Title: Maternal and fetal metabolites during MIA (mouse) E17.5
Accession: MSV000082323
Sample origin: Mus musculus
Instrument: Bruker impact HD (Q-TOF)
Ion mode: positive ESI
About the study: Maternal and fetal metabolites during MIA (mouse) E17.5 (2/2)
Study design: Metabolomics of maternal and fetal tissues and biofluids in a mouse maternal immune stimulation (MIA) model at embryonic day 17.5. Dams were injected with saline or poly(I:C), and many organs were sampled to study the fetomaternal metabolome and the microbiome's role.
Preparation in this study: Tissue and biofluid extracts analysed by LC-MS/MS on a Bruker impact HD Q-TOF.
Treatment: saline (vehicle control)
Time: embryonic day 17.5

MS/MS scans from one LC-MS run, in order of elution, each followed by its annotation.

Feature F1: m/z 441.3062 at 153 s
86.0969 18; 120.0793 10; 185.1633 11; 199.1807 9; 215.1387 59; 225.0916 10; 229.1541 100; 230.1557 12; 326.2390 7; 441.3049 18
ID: C22H41N4O5+; most likely C22H40N4O5 as [M+H]+. No structure assigned. Estimated probability 0.95.
Annotated peaks: 86.0969 C5H12N+; 199.1807 C11H23N2O+; 215.1387 C10H19N2O3+; 225.0916 C15H13O2+; 229.1541 C11H21N2O3+; 441.3049 C22H41N4O5+ precursor

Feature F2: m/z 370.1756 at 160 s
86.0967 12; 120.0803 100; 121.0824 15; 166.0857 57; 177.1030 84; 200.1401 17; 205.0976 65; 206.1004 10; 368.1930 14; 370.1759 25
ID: The ion is C20H24N3O4+. Estimated probability 0.97.
Annotated peaks: 86.0967 C5H12N+; 120.0803 C8H10N+; 166.0857 C9H12NO2+; 177.1030 C10H13N2O+ (loss of C10H11NO3); 200.1401 C9H18N3O2+ (loss of C11H6O2); 205.0976 C11H13N2O2+ (loss of C9H11NO2); 370.1759 C20H24N3O4+ precursor

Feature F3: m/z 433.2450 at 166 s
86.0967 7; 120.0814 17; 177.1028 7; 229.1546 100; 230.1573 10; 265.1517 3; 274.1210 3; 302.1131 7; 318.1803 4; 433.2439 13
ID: C22H33N4O5+; most likely C22H32N4O5 as [M+H]+. No structure assigned. Estimated probability 0.96.
Ranked candidates for C22H32N4O5 [M+H]+: CCC(C)C(NC(=O)C1CCCN1C(=O)C(Cc1ccccc1)NC(=O)CN)C(=O)O (in silico) 7%; CC(C)CC(NC(=O)C1CCCN1C(=O)C(Cc1ccccc1)NC(=O)CN)C(=O)O (in silico) 3%; something else 90%
Annotated peaks: 86.0967 C5H12N+; 120.0814 C8H10N+; 177.1028 C10H13N2O+; 229.1546 C11H21N2O3+; 302.1131 C15H16N3O4+ (loss of C7H17NO); 433.2439 C22H33N4O5+ precursor

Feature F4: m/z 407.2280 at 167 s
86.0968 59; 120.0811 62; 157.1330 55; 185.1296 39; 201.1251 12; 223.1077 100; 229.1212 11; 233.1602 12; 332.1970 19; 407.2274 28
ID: C20H31N4O5+; most likely C20H30N4O5 as [M+H]+. No structure assigned. Estimated probability 0.94.
Ranked candidates for C20H30N4O5 [M+H]+: CC(C)CC(NC(=O)C(C)N)C(=O)NC(Cc1ccccc1)C(=O)NCC(=O)O (in silico) 15%; CCC(C)C(NC(=O)C(C)N)C(=O)NC(Cc1ccccc1)C(=O)NCC(=O)O (in silico) 5%; something else 80%
Annotated peaks: 86.0968 C5H12N+; 120.0811 C8H10N+; 157.1330 C8H17N2O+; 201.1251 C12H15N3+•; 223.1077 C11H15N2O3+ (loss of C9H16N2O2); 233.1602 C9H21N4O3+ (loss of C11H10O2); 332.1970 C18H26N3O3+ (loss of C2H5NO2); 407.2274 C20H31N4O5+ precursor

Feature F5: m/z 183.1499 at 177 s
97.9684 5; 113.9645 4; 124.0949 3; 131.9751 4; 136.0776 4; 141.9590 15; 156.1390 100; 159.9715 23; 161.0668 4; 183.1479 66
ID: C10H19N2O+; most likely C10H18N2O as [M+H]+. No structure assigned. Estimated probability 0.91.
Annotated peaks: 156.1390 C9H18NO+ (loss of HCN); 183.1479 C10H19N2O+ precursor

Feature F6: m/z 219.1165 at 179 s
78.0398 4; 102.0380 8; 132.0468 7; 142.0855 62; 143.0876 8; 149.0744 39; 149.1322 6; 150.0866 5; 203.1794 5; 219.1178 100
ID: Not annotated.

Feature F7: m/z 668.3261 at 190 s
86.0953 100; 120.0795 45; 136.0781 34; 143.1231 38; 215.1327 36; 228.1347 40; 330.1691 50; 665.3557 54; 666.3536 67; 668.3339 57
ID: Unknown.

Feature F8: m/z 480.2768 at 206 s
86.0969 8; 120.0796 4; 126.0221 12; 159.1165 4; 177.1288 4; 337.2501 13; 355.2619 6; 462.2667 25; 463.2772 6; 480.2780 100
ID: The ion is C26H42NO5S+. Likely class: Steroids and steroid derivatives. Estimated probability 0.99.
Annotated peaks: 86.0969 C5H12N+; 126.0221 C2H8NO3S+; 159.1165 C12H15+; 355.2619 C24H35O2+ (loss of C2H7NO3S); 462.2667 C26H40NO4S+ (loss of H2O); 480.2780 C26H42NO5S+ precursor

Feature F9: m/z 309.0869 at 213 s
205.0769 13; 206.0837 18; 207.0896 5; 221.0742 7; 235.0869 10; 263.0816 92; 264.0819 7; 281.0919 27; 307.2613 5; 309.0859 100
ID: C17H13N2O4+; most likely C17H12N2O4 as [M+H]+. No structure assigned. Estimated probability 0.96.
Ranked candidates for C17H12N2O4 [M+H]+: Flazin, O=C(O)c1cc2c([nH]c3ccccc32)c(-c2ccc(CO)o2)n1 62%; something else 38%
Annotated peaks: 205.0769 C14H9N2+ (loss of C3H4O4); 206.0837 C14H10N2+•; 235.0869 C15H11N2O+ (loss of C2H2O3); 263.0816 C16H11N2O2+ (loss of CH2O2); 281.0919 C16H13N2O3+ (loss of CO); 309.0859 C17H13N2O4+ precursor

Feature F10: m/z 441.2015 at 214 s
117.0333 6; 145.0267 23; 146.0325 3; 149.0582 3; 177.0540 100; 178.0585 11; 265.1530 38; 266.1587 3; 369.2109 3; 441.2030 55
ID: Diferuloyl putrescine, COc1cc(C=CC(=O)NCCCCNC(=O)C=Cc2ccc(O)c(OC)c2)ccc1O; C24H28N2O6, [M+H]+. No standard was run. Estimated probability 0.91.
Ranked candidates for C24H28N2O6 [M+H]+: Diferuloyl putrescine, COc1cc(C=CC(=O)NCCCCNC(=O)C=Cc2ccc(O)c(OC)c2)ccc1O 91%; something else 9%
Annotated peaks: 117.0333 C8H5O+; 177.0540 C10H9O3+ feruloyl acylium; 441.2030 C24H29N2O6+ precursor

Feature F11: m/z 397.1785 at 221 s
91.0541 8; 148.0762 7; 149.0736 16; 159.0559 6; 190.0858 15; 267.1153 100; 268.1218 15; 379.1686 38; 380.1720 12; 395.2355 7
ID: C19H29N2O5S+; most likely C19H28N2O5S as [M+H]+. No structure assigned. Estimated probability 0.95.
Ranked candidates for C19H28N2O5S [M+H]+: CC(C)(CO)C(O)C(=O)NCCC(=O)NCCSC(=O)Cc1ccccc1 (in silico) 22%; something else 78%
Annotated peaks: 91.0541 C7H7+; 148.0762 C9H10NO+; 149.0736 C5H13N2OS+; 159.0559 C9H7N2O+; 190.0858 C11H12NO2+; 267.1153 C13H19N2O2S+ (loss of C6H10O3); 268.1218 C10H22NO5S+ (loss of C9H7N); 379.1686 C19H27N2O4S+ (loss of H2O)

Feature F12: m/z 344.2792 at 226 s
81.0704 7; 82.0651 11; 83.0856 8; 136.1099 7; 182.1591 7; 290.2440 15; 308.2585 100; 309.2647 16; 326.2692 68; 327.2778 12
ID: The ion is C19H38NO4+. Estimated probability 1.00.
Annotated peaks: 81.0704 C6H9+; 82.0651 C5H8N+; 83.0856 C6H11+; 308.2585 C19H34NO2+ (loss of 2 H2O); 326.2692 C19H36NO3+ (loss of H2O)

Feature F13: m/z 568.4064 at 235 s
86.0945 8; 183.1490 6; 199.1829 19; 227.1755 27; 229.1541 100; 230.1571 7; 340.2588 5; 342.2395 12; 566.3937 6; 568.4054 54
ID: C29H54N5O6+; most likely C29H53N5O6 as [M+H]+. No structure assigned. Estimated probability 0.93.
Annotated peaks: 183.1490 C10H19N2O+; 227.1755 C12H23N2O2+; 229.1541 C11H21N2O3+; 340.2588 C18H34N3O3+; 342.2395 C17H32N3O4+; 568.4054 C29H54N5O6+ precursor

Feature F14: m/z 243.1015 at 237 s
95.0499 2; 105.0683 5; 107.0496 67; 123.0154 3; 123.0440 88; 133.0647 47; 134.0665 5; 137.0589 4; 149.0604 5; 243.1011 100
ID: C15H14O3, seen as [M+H]+. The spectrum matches Equol, Oc1ccc(C2COc3cc(O)ccc3C2)cc1 (MSI level 2).
Annotated peaks: 95.0499 C6H7O+ (piece *c1ccc(O)cc1); 107.0496 C7H7O+ hydroxybenzyl; 123.0440 C7H7O2+ (loss of C8H8O); 133.0647 C9H9O+ (loss of C6H6O2); 137.0589 C8H9O2+ (loss of C7H6O); 149.0604 C9H9O2+ (piece *C1COc2cc(O)ccc2C1); 243.1011 C15H15O3+ precursor

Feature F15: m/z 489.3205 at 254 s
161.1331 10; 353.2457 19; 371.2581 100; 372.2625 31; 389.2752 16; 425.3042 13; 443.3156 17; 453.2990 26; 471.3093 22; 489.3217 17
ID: The ion is C29H45O6+. Estimated probability 0.98.
Annotated peaks: 161.1331 C12H17+; 371.2581 C24H35O3+ (loss of C5H10O3); 425.3042 C28H41O3+ (loss of CH2O2 + H2O); 443.3156 C28H43O4+ (loss of CH2O2); 453.2990 C29H41O4+ (loss of 2 H2O); 471.3093 C29H43O5+ (loss of H2O); 489.3217 C29H45O6+ precursor

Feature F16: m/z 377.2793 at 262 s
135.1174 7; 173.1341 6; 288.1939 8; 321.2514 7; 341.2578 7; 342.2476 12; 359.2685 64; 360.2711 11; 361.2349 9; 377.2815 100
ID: The ion is C22H37N2O3+. Estimated probability 0.94.
Annotated peaks: 135.1174 C10H15+; 341.2578 C22H33N2O+ (loss of 2 H2O); 359.2685 C22H35N2O2+ (loss of H2O); 377.2815 C22H37N2O3+ precursor

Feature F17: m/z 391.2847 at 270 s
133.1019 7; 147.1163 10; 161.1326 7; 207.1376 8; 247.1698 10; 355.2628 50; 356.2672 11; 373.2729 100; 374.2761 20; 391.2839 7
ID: Level 3: C24H40O5 | [M+H-H2O]+ | cholic acid or isomer | CC(CCC(=O)O)C1CCC2C3C(O)CC4CC(O)CCC4(C)C3CC(O)C12C.
Annotated peaks: 133.1019 C10H13+; 147.1163 C11H15+; 161.1326 C12H17+; 207.1376 C13H19O2+ (loss of C11H20O2); 247.1698 C16H23O2+ (loss of C8H16O2); 355.2628 C24H35O2+ (loss of 2 H2O); 373.2729 C24H37O3+ (loss of H2O); 391.2839 C24H39O4+ precursor

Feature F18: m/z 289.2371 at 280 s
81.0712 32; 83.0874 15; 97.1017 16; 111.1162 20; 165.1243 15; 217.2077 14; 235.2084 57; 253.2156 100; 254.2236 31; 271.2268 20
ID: The ion is C16H33O4+. Estimated probability 0.92.
Annotated peaks: 97.1017 C7H13+ (loss of C9H20O4); 111.1162 C8H15+ (loss of C8H18O4); 253.2156 C16H29O2+ (loss of 2 H2O); 271.2268 C16H31O3+ (loss of H2O)

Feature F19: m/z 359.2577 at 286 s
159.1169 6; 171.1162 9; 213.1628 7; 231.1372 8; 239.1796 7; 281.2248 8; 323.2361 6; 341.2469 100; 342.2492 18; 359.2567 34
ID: The ion is C23H35O3+. Estimated probability 1.00.
Annotated peaks: 159.1169 C12H15+; 171.1162 C13H15+ (loss of C10H20O3); 213.1628 C16H21+ (loss of C7H14O3); 231.1372 C15H19O2+ (loss of C8H16O); 239.1796 C18H23+ (loss of C5H12O3); 323.2361 C23H31O+ (loss of 2 H2O); 341.2469 C23H33O2+ (loss of H2O); 359.2567 C23H35O3+ precursor

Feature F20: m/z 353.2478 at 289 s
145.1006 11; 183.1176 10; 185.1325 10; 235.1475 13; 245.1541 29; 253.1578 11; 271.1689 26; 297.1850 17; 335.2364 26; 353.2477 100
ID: The ion is C24H33O2+. Estimated probability 1.00.
Annotated peaks: 145.1006 C11H13+; 183.1176 C14H15+ (loss of C10H18O2); 185.1325 C14H17+ (loss of C10H16O2); 235.1475 C18H19+ (loss of C6H14O2); 245.1541 C16H21O2+ (loss of C8H12); 253.1578 C18H21O+ (loss of C6H12O); 271.1689 C18H23O2+ (loss of C6H10); 297.1850 C20H25O2+ (loss of C4H8); 335.2364 C24H31O+ (loss of H2O); 353.2477 C24H33O2+ precursor

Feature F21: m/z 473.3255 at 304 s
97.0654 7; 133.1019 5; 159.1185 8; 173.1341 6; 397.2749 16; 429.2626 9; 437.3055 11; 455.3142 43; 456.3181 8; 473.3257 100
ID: The ion is C29H45O5+. Estimated probability 1.00.
Annotated peaks: 97.0654 C6H9O+; 133.1019 C10H13+; 397.2749 C26H37O3+ (loss of C3H8O2); 429.2626 C26H37O5+ (loss of C3H8); 437.3055 C29H41O3+ (loss of 2 H2O); 455.3142 C29H43O4+ (loss of H2O); 473.3257 C29H45O5+ precursor

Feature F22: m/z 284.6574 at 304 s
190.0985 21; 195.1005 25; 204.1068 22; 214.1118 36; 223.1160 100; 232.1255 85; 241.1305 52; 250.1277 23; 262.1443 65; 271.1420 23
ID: Not annotated.

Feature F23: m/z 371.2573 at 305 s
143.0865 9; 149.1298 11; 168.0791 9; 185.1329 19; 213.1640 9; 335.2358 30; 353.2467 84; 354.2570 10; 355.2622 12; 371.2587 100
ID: The ion is C24H35O3+. Estimated probability 0.99.
Annotated peaks: 185.1329 C14H17+ (loss of C10H18O3); 213.1640 C16H21+ (loss of C8H14O3); 335.2358 C24H31O+ (loss of 2 H2O); 353.2467 C24H33O2+ (loss of H2O); 371.2587 C24H35O3+ precursor

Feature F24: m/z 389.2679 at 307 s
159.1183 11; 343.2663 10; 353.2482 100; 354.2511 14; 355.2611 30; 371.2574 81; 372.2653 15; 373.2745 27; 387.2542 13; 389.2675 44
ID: The ion is C24H37O4+. Estimated probability 1.00.
Annotated peaks: 353.2482 C24H33O2+ (loss of 2 H2O); 371.2574 C24H35O3+ (loss of H2O); 372.2653 C24H36O3+•; 389.2675 C24H37O4+ precursor

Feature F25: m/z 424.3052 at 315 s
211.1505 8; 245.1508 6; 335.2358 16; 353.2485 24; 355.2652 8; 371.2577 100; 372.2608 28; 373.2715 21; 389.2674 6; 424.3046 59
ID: The ion is C24H42NO5+. This ion alone may not settle the call. Estimated probability 0.98.
Annotated peaks: 335.2358 C24H31O+ (loss of H11NO4); 353.2485 C24H33O2+ (loss of H9NO3); 371.2577 C24H35O3+ (loss of 2 H2O + NH3); 389.2674 C24H37O4+ (loss of H2O + NH3); 424.3046 C24H42NO5+ precursor

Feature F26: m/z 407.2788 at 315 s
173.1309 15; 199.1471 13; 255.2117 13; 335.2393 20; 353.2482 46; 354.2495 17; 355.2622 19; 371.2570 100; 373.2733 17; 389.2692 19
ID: The ion is C24H39O5+. Estimated probability 1.00.
Annotated peaks: 199.1471 C15H19+; 255.2117 C19H27+ (loss of C5H12O5); 353.2482 C24H33O2+ (loss of 3 H2O); 371.2570 C24H35O3+ (loss of 2 H2O); 389.2692 C24H37O4+ (loss of H2O)

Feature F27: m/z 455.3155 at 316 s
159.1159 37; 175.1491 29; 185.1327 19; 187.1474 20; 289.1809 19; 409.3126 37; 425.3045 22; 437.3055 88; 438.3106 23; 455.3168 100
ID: The ion is C29H43O4+. Estimated probability 1.00.
Annotated peaks: 159.1159 C12H15+; 185.1327 C14H17+; 187.1474 C14H19+; 425.3045 C28H41O3+ (loss of CH2O); 437.3055 C29H41O3+ (loss of H2O); 455.3168 C29H43O4+ precursor

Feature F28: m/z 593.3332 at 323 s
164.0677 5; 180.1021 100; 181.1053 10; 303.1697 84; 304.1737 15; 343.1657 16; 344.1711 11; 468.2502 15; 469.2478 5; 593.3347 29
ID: C33H45N4O6+; most likely C33H44N4O6 as [M+H]+. No structure assigned. Estimated probability 0.95.
Ranked candidates for C33H44N4O6 [M+H]+: Urobilinogen, CCC1=C(C)C(Cc2[nH]c(Cc3[nH]c(CC4NC(=O)C(C)=C4CC)c(C)c3CCC(=O)O)c(CCC(=O)O)c2C)NC1=O 60%; CCC1=C(C)C(Cc2[nH]c(Cc3[nH]c(CC4NC(=O)C(CC)=C4C)c(C)c3CCC(=O)O)c(CCC(=O)O)c2C)NC1=O 6%; something else 34%
Annotated peaks: 180.1021 C10H14NO2+; 303.1697 C17H23N2O3+; 343.1657 C19H23N2O4+; 469.2478 C30H33N2O3+ (loss of C3H12N2O3); 593.3347 C33H45N4O6+ precursor

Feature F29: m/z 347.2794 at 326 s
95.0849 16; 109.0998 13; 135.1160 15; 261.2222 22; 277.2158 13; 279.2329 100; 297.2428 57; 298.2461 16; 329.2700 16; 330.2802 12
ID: C19H39O5+; most likely C19H38O5 as [M+H]+. No structure assigned. Likely class: Fatty Acyls. Estimated probability 0.92.
Ranked candidates for C19H38O5 [M+H]+: 9,18-dihydroxy-10-methoxyoctadecanoic acid, COC(CCCCCCCCO)C(O)CCCCCCCC(=O)O 5%; 10,18-dihydroxy-9-methoxyoctadecanoic acid, COC(CCCCCCCC(=O)O)C(O)CCCCCCCCO 5%; methyl 9,10,18-trihydroxyoctadecanoate, COC(=O)CCCCCCCC(O)C(O)CCCCCCCCO 3%; something else 87%
Annotated peaks: 95.0849 C7H11+; 135.1160 C10H15+; 261.2222 C18H29O+ (loss of CH10O4); 277.2158 C18H29O2+ (loss of CH10O3); 279.2329 C18H31O2+ (loss of CH8O3); 297.2428 C18H33O3+ (loss of CH6O2)

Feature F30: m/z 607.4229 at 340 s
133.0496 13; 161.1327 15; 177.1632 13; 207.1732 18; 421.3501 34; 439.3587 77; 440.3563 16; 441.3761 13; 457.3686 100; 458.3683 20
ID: C35H59O8+; most likely C35H58O8 as [M+H]+. No structure assigned. Estimated probability 0.91.
Annotated peaks: 133.0496 C5H9O4+; 161.1327 C12H17+; 177.1632 C13H21+; 439.3587 C30H47O2+ (loss of C5H12O6); 457.3686 C30H49O3+ (loss of C5H10O5)

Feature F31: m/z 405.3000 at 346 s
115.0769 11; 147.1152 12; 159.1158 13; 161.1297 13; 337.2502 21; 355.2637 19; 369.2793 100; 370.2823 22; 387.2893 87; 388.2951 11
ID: C25H41O4+; most likely C25H40O4 as [M+H]+. No structure assigned. Likely class: Steroids and steroid derivatives. Estimated probability 0.93.
Annotated peaks: 159.1158 C12H15+; 355.2637 C24H35O2+ (loss of CH6O2); 369.2793 C25H37O2+ (loss of 2 H2O); 387.2893 C25H39O3+ (loss of H2O)

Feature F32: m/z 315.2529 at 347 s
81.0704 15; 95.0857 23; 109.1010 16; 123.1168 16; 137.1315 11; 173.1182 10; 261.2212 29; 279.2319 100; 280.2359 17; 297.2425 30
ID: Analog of FA 18:2;O; mass difference +18.0106, +H2O. That gives C18H35O4+. The formula is firmer than the structure.
Annotated peaks: 81.0704 C6H9+; 95.0857 C7H11+; 109.1010 C8H13+; 123.1168 C9H15+ (loss of C9H20O4); 137.1315 C10H17+ (loss of C8H18O4); 261.2212 C18H29O+ (loss of 3 H2O); 279.2319 C18H31O2+ (loss of 2 H2O); 297.2425 C18H33O3+ (loss of H2O)

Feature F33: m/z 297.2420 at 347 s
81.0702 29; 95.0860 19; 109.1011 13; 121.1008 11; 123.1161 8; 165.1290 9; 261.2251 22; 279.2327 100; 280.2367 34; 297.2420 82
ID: The ion is C18H33O3+. May be an in-source fragment. Estimated probability 1.00. Co-elutes with F32, which gives this ion as a fragment: possibly formed in the source.
Annotated peaks: 81.0702 C6H9+; 95.0860 C7H11+; 109.1011 C8H13+ (loss of C10H20O3); 121.1008 C9H13+ (loss of C9H20O3); 123.1161 C9H15+ (loss of C9H18O3); 279.2327 C18H31O2+ (loss of H2O); 297.2420 C18H33O3+ precursor

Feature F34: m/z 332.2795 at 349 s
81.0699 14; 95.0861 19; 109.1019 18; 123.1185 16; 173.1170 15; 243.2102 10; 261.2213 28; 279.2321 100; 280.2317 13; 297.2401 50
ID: C18H38NO4+; most likely C18H34O4 as [M+NH4]+. No structure assigned. Estimated probability 0.97.
Annotated peaks: 81.0699 C6H9+; 95.0861 C7H11+; 109.1019 C8H13+; 173.1170 C9H17O3+ (loss of C9H21NO); 243.2102 C18H27+ (loss of H11NO4); 261.2213 C18H29O+ (loss of H9NO3); 279.2321 C18H31O2+ (loss of 2 H2O + NH3)

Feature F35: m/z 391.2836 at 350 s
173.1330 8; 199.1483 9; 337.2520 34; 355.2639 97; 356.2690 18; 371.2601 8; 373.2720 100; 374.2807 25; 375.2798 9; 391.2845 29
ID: Level 3: C24H38O4 | [M+H]+ | 3a,7k-chenodeoxy-cholic-acid or isomer | C1(C(C)CCC(=O)O)CCC2C3C(=O)CC4CC(O)CCC4(C)C3CCC12C.
Annotated peaks: 173.1330 C13H17+; 199.1483 C15H19+ (loss of C9H20O4); 337.2520 C24H33O+ (loss of 3 H2O); 355.2639 C24H35O2+ (loss of 2 H2O); 373.2720 C24H37O3+ (loss of H2O); 374.2807 C24H38O3+•; 391.2845 C24H39O4+ precursor

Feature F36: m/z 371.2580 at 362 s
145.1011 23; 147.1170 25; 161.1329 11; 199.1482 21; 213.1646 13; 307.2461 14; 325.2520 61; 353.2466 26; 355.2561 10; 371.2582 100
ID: The ion is C24H35O3+. Estimated probability 1.00.
Ranked candidates for C24H34O3 [M+H]+: CC(CCC(=O)O)C1CCC2C3C=CC4C=CCCC4(C)C3CC(=O)C12C (in silico) 10%; 3-Oxo-5beta-chola-8(14),11-dien-24-oic Acid, CC(CCC(=O)O)C1CCC2=C3CCC4CC(=O)CCC4(C)C3C=CC21C 4%; something else 86%
Annotated peaks: 145.1011 C11H13+; 147.1170 C11H15+; 161.1329 C12H17+; 199.1482 C15H19+ (loss of C9H16O3); 213.1646 C16H21+ (loss of C8H14O3); 325.2520 C23H33O+ (loss of CH2O2); 353.2466 C24H33O2+ (loss of H2O); 371.2582 C24H35O3+ precursor

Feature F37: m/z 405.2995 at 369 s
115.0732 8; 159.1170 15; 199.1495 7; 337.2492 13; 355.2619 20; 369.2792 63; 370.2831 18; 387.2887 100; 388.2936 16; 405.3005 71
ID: C25H41O4+; most likely C25H40O4 as [M+H]+. No structure assigned. Estimated probability 0.95.
Annotated peaks: 159.1170 C12H15+; 355.2619 C24H35O2+ (loss of CH6O2); 369.2792 C25H37O2+ (loss of 2 H2O); 387.2887 C25H39O3+ (loss of H2O); 405.3005 C25H41O4+ precursor

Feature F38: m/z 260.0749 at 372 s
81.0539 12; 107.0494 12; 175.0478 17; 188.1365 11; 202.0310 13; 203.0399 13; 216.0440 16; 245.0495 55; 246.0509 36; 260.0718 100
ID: Unknown.
